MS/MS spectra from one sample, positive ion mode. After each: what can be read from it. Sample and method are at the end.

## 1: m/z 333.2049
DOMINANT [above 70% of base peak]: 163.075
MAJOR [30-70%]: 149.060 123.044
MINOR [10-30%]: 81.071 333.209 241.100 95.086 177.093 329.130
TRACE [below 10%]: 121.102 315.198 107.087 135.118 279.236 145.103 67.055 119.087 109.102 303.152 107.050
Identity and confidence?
Composition C20H29O4+; not identified further. Elutes at 4.1 min.
Annotated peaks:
  m/z 333.209 C20H29O4+ (precursor)
  m/z 163.075 C10H11O2+
  m/z 149.060 C9H9O2+
  m/z 123.044 C7H7O2+
  m/z 109.102 C8H13+
  m/z 95.086 C7H11+
  m/z 81.071 C6H9+
  m/z 67.055 C5H7+

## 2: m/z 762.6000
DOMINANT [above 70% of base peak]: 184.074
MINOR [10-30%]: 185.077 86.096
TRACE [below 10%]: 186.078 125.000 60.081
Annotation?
Lipid: PC 34:0 (C42H84NO8P, [M+H]+). Elutes at 5.7 min.
Annotated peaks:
  m/z 184.074 C5H15NO4P+
  m/z 125.000 C2H6O4P+
  m/z 86.096 C5H12N+

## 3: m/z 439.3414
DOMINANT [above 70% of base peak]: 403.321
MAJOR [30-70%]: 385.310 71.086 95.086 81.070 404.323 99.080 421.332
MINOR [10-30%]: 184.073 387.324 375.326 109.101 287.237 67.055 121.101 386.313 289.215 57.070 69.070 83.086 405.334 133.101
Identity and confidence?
Ion C26H47O5+, likely [M+H]+ of C26H46O5; structure open. Elutes at 5.4 min.
Annotated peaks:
  m/z 421.332 C26H45O4+ (loss of H2O)
  m/z 403.321 C26H43O3+ (loss of 2 H2O)
  m/z 385.310 C26H41O2+ (loss of 3 H2O)
  m/z 375.326 C25H43O2+ (loss of CH2O2 + H2O)
  m/z 184.073 C9H12O4+•
  m/z 133.101 C10H13+
  m/z 121.101 C9H13+
  m/z 109.101 C8H13+
  m/z 99.080 C6H11O+
  m/z 95.086 C7H11+
  m/z 83.086 C6H11+
  m/z 81.070 C6H9+
  m/z 71.086 C5H11+
  m/z 69.070 C5H9+
  m/z 67.055 C5H7+
  m/z 57.070 C4H9+
Possible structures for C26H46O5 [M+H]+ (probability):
  CCCCCC(=O)C=CC=C(CCCCC(CCC(=O)O)CCC(C)C)CC(O)CO (in silico) 16%
  CCCCCC1C=CC(CCCCCC(C(=O)O)C(O)CCC2(O)CCCC2)C(O)C1 4%
  something else 80%

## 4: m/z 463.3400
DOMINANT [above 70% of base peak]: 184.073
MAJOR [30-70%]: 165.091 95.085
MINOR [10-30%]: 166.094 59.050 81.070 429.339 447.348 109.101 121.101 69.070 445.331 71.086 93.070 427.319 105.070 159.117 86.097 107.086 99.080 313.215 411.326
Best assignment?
Precursor ion composition C28H47O5+; no structure assigned. Elutes at 5.3 min.
Annotated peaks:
  m/z 445.331 C28H45O4+ (loss of H2O)
  m/z 427.319 C28H43O3+ (loss of 2 H2O)
  m/z 184.073 C9H12O4+•
  m/z 165.091 C10H13O2+
  m/z 159.117 C12H15+
  m/z 121.101 C9H13+
  m/z 109.101 C8H13+
  m/z 107.086 C8H11+
  m/z 105.070 C8H9+
  m/z 99.080 C6H11O+
  m/z 95.085 C7H11+
  m/z 93.070 C7H9+
  m/z 81.070 C6H9+
  m/z 71.086 C5H11+
  m/z 69.070 C5H9+
  m/z 59.050 C3H7O+

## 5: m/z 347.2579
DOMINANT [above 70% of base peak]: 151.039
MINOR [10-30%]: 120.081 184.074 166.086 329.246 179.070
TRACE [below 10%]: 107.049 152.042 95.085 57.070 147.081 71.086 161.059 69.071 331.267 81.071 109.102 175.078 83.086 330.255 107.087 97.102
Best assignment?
C22H34O3, [M+H]+: Ginkgolic acid or an isomer (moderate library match). CCCCCCC=CCCCCCCCc1cccc(O)c1C(=O)O The spectrum does not place double bonds or branches. Belongs to Benzenoids > Benzene and substituted derivatives. Elutes at 5.3 min.
Annotated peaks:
  m/z 329.246 C22H33O2+ (loss of H2O)
  m/z 179.070 C10H11O3+
  m/z 161.059 C10H9O2+
  m/z 151.039 C8H7O3+
  m/z 147.081 C10H11O+
  m/z 109.102 C8H13+
  m/z 107.049 C7H7O+
  m/z 97.102 C7H13+
  m/z 95.085 C7H11+
  m/z 83.086 C6H11+
  m/z 81.071 C6H9+
  m/z 71.086 C5H11+
  m/z 69.071 C5H9+
  m/z 57.070 C4H9+

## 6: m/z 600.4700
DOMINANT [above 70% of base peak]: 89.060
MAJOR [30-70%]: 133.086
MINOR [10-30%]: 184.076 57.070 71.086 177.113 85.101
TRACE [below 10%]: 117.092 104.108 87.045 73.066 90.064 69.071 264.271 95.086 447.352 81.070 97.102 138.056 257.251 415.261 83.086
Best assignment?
Composition C30H66NO10+; not identified further. Likely class: Organooxygen compounds. Elutes at 5.4 min.
Annotated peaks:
  m/z 184.076 C12H10NO+
  m/z 177.113 C8H17O4+
  m/z 133.086 C6H13O3+
  m/z 95.086 C7H11+
  m/z 89.060 C4H9O2+
  m/z 87.045 C4H7O2+
  m/z 85.101 C6H13+
  m/z 73.066 C4H9O+
  m/z 71.086 C5H11+
  m/z 69.071 C5H9+
  m/z 57.070 C4H9+

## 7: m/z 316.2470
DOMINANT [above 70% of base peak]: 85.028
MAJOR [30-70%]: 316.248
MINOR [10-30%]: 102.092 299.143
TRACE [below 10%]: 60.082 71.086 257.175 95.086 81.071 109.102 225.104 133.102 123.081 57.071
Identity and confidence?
CAR 10:0, C17H33NO4, [M+H]+; acylcarnitine by its class-specific fragments. Branching and the place of the chain on the backbone are not determined. Elutes at 3.7 min.
Annotated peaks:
  m/z 316.248 C17H34NO4+ (precursor)
  m/z 257.175 C14H25O4+ (loss of C3H9N)
  m/z 123.081 C8H11O+
  m/z 109.102 C8H13+
  m/z 102.092 C5H12NO+
  m/z 95.086 C7H11+
  m/z 85.028 C4H5O2+
  m/z 81.071 C6H9+
  m/z 71.086 C5H11+
  m/z 60.082 C3H10N+

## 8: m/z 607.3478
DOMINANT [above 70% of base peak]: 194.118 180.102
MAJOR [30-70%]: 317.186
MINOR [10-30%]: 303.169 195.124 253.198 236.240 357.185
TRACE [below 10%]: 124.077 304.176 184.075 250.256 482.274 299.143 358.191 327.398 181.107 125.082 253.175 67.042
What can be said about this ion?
Ion C34H47N4O6+, likely [M+H]+ of C34H46N4O6; structure open. Likely class: Tetrapyrroles and derivatives. Elutes at 4.7 min.
Annotated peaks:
  m/z 357.185 C25H25O2+
  m/z 317.186 C18H25N2O3+
  m/z 304.176 C14H26NO6+
  m/z 303.169 C17H23N2O3+
  m/z 299.143 C22H19O+
  m/z 194.118 C11H16NO2+
  m/z 184.075 C12H10NO+
  m/z 180.102 C10H14NO2+

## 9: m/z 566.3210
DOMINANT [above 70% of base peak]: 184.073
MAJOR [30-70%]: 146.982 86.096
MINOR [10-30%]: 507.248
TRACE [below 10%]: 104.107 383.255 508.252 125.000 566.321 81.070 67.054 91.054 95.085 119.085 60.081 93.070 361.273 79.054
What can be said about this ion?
Composition C28H50NNaO7P+; not identified further. Likely class: Glycerophospholipids. Elutes at 5.0 min.
Annotated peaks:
  m/z 566.321 C28H50NNaO7P+ (precursor)
  m/z 507.248 C25H41NaO7P+ (loss of C3H9N)
  m/z 146.982 C2H5NaO4P+
  m/z 104.107 C5H14NO+
  m/z 86.096 C5H12N+

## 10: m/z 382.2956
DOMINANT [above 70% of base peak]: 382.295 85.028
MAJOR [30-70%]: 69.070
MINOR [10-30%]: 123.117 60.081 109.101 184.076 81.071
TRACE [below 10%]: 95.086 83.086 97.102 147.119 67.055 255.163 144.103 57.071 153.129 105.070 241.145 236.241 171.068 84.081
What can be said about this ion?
Composition C22H40NO4+; not identified further. Elutes at 4.4 min.
Annotated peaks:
  m/z 382.295 C22H40NO4+ (precursor)
  m/z 144.103 C7H14NO2+
  m/z 123.117 C9H15+
  m/z 109.101 C8H13+
  m/z 97.102 C7H13+
  m/z 95.086 C7H11+
  m/z 85.028 C4H5O2+
  m/z 83.086 C6H11+
  m/z 81.071 C6H9+
  m/z 69.070 C5H9+
  m/z 67.055 C5H7+
  m/z 60.081 C3H10N+
  m/z 57.071 C4H9+

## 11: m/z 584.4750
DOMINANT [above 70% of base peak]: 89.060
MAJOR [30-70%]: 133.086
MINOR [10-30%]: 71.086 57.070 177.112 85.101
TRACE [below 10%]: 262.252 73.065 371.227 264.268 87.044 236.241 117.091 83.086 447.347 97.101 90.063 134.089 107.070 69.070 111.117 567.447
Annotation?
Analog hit: Polidocanol | CCCCCCCCCCCCOCCOCCOCCOCCOCCOCCOCCOCCOCCO | [M+NH4]+ | delta -15.9949 | -O. Likely C30H62O9, observed as [M+NH4]+. Probably one oxygen fewer (a deoxy form); the site is not known. The scaffold is a hypothesis. Elutes at 5.6 min.
Annotated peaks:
  m/z 567.447 C30H63O9+ (loss of NH3)
  m/z 177.112 C8H17O4+
  m/z 133.086 C6H13O3+
  m/z 117.091 C6H13O2+
  m/z 111.117 C8H15+
  m/z 107.070 C4H11O3+
  m/z 97.101 C7H13+
  m/z 89.060 C4H9O2+
  m/z 87.044 C4H7O2+
  m/z 85.101 C6H13+
  m/z 83.086 C6H11+
  m/z 73.065 C4H9O+
  m/z 71.086 C5H11+
  m/z 69.070 C5H9+
  m/z 57.070 C4H9+

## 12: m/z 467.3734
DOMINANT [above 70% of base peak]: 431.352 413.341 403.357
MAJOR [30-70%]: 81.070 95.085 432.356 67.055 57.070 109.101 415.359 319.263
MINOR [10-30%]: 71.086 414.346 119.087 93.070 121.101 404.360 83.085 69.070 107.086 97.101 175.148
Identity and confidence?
Best ion formula, uncertain: C28H51O5+. Elutes at 5.5 min.
Annotated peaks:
  m/z 431.352 C28H47O3+ (loss of 2 H2O)
  m/z 413.341 C28H45O2+ (loss of 3 H2O)
  m/z 403.357 C27H47O2+ (loss of CH2O2 + H2O)
  m/z 319.263 C21H35O2+
  m/z 175.148 C13H19+
  m/z 121.101 C9H13+
  m/z 109.101 C8H13+
  m/z 107.086 C8H11+
  m/z 97.101 C7H13+
  m/z 95.085 C7H11+
  m/z 93.070 C7H9+
  m/z 83.085 C6H11+
  m/z 81.070 C6H9+
  m/z 71.086 C5H11+
  m/z 69.070 C5H9+
  m/z 67.055 C5H7+
  m/z 57.070 C4H9+

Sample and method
Sample origin: Homo sapiens
Instrument: Q Exactive
Preparation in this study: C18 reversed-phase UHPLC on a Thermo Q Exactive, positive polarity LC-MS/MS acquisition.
Method: C18 RP-UHPLC, positive mode, Q Exactive
Material: blood plasma
Study: ONR HumanStudy
MassIVE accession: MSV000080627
